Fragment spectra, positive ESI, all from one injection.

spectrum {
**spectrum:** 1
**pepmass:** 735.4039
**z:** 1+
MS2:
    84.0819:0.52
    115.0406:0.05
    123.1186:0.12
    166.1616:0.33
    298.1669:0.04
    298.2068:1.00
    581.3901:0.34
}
Not annotated. Retention time: 263 s.

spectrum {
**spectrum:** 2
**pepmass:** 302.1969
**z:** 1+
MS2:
    70.0649:1.00 = C4H8N+
    75.0438:0.15 = C3H7O2+
    81.0696:0.05 = C6H9+
    143.0729:0.09
    186.1126:0.11 = C9H16NO3+
    204.1232:0.05 = C9H18NO4+ loss of C6H10O
    302.1969:0.05 = C15H28NO5+ precursor
}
Best ion formula, uncertain: C15H28NO5+. Retention time: 271 s.

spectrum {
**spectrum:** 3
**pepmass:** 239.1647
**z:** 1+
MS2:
    55.0543:0.39 = C4H7+
    57.0699:0.12 = C4H9+
    67.0543:0.36 = C5H7+
    69.0699:0.20 = C5H9+
    79.0542:0.20 = C6H7+
    81.0699:0.85 = C6H9+
    83.0491:0.35 = C5H7O+
    93.0699:0.22 = C7H9+
    95.0855:0.24 = C7H11+
    97.0648:0.14 = C6H9O+
    105.0699:0.14 = C8H9+
    107.0855:0.17 = C8H11+
    119.0856:0.12 = C9H11+
    121.1012:0.21 = C9H13+
    123.1168:1.00 = C9H15+
    145.1013:0.11 = C11H13+ loss of C3H10O3
    147.1169:0.13 = C11H15+ loss of C3H8O3
    221.1538:0.23 = C14H21O2+ loss of H2O
}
Composition C14H23O3+; not identified further. Retention time: 267 s.

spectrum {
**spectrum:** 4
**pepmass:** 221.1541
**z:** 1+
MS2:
    55.0543:0.35 = C4H7+
    67.0542:0.72 = C5H7+
    79.0542:0.41 = C6H7+
    81.0698:0.60 = C6H9+
    83.0491:0.28 = C5H7O+
    91.0542:0.58 = C7H7+
    93.0699:0.69 = C7H9+
    95.0855:0.53 = C7H11+
    105.0698:1.00 = C8H9+
    107.0855:0.75 = C8H11+
    113.0597:0.48 = C6H9O2+
    119.0855:0.73 = C9H11+
    121.1012:0.50 = C9H13+
    133.1012:0.36 = C10H13+ loss of C4H8O2
    145.1012:0.56 = C11H13+ loss of C3H8O2
    147.1168:0.72 = C11H15+ loss of C3H6O2
    159.1168:0.37 = C12H15+ loss of C2H6O2
    221.1537:0.69 = C14H21O2+ precursor
}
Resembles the [M+H-H2O]+ spectrum of Walleminone (C=C1CC(O)C(O)C(C)C(=O)CC2C1CC2(C)C, m/z 235.1693); the precursor differs by -CH2. (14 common, 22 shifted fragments) Ion formula C14H21O2+. The scaffold is a hypothesis. Co-elutes with scan 3, which gives this ion as a fragment: possibly formed in the source. Retention time: 268 s.

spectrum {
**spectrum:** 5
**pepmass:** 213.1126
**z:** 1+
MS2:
    55.0179:0.99 = C3H3O+
    55.0543:0.26 = C4H7+
    67.0542:0.30 = C5H7+
    69.0335:0.14 = C4H5O+
    69.0698:0.95 = C5H9+
    71.0491:0.20 = C4H7O+
    79.0542:0.34 = C6H7+
    81.0698:0.42 = C6H9+
    91.0542:0.15 = C7H7+
    93.0698:0.17 = C7H9+
    95.0855:0.21 = C7H11+
    97.0284:0.27 = C5H5O2+
    97.0647:1.00 = C6H9O+
    99.0440:0.24 = C5H7O2+
    107.0855:0.15 = C8H11+
    143.0338:0.54 = C6H7O4+ loss of C5H10
    153.0545:0.16 = C8H9O3+ loss of C3H8O
    213.1121:0.21 = C11H17O4+ precursor
}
Composition C11H17O4+; not identified further. Retention time: 270 s.

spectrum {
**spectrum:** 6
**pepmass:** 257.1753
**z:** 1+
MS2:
    55.0542:0.20 = C4H7+
    57.0699:0.09 = C4H9+
    67.0542:0.25 = C5H7+
    69.0698:0.08 = C5H9+
    79.0542:0.08 = C6H7+
    81.0698:1.00 = C6H9+
    83.0491:0.10 = C5H7O+
    83.0855:0.05 = C6H11+
    93.0699:0.06 = C7H9+
    95.0856:0.11 = C7H11+
    97.1012:0.06 = C7H13+
    107.0856:0.05 = C8H11+
    121.1014:0.04 = C9H13+
    123.1170:0.66 = C9H15+
}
C14H25O4+; most likely C14H24O4 as [M+H]+. No structure assigned. Retention time: 267 s.

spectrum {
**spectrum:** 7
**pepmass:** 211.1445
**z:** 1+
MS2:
    55.0178:0.04
    67.0540:0.06
    69.0698:0.06
    70.0650:1.00 = C4H8N+
    72.0442:0.05 = C3H6NO+
    79.0541:0.11
    81.0698:0.26
    86.0963:0.43 = C5H12N+
    95.0490:0.07
    97.0648:0.06
    98.0600:0.22 = C5H8NO+
    109.0647:0.07
    113.0596:0.05
    114.0913:0.06 = C6H12NO+ loss of C5H7NO
    138.1279:0.08 = C9H16N+ loss of C2H3NO2
    153.0547:0.14
    183.1497:0.06 = C10H19N2O+ loss of CO
    211.1447:0.13 = C11H19N2O2+ precursor
}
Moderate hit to Cyclo(proline-leucine), CC(C)CC1NC(=O)C2CCCN2C1=O; C11H18N2O2 as [M+H]+. The formula is firmer than the structure. (Carboxylic acids and derivatives). Retention time: 271 s.

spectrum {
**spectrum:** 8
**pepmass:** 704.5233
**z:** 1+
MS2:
    81.0710:0.10
    83.0867:0.07
    95.0869:0.13
    97.1026:0.04
    109.1028:0.07
    135.1189:0.04
    563.5145:1.00 = C33H72O4P+
}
Composition C38H75NO8P+; not identified further. Class: Glycerophospholipids. Retention time: 266 s.

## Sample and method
Organism: Streptomyces coelicolor
Acquired on: Orbitrap ID-X
Study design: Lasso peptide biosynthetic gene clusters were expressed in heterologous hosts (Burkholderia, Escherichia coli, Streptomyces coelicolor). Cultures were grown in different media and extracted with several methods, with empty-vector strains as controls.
Run details: extract: butanol; method: Orbitrap ID-X LC-MS/MS
Study: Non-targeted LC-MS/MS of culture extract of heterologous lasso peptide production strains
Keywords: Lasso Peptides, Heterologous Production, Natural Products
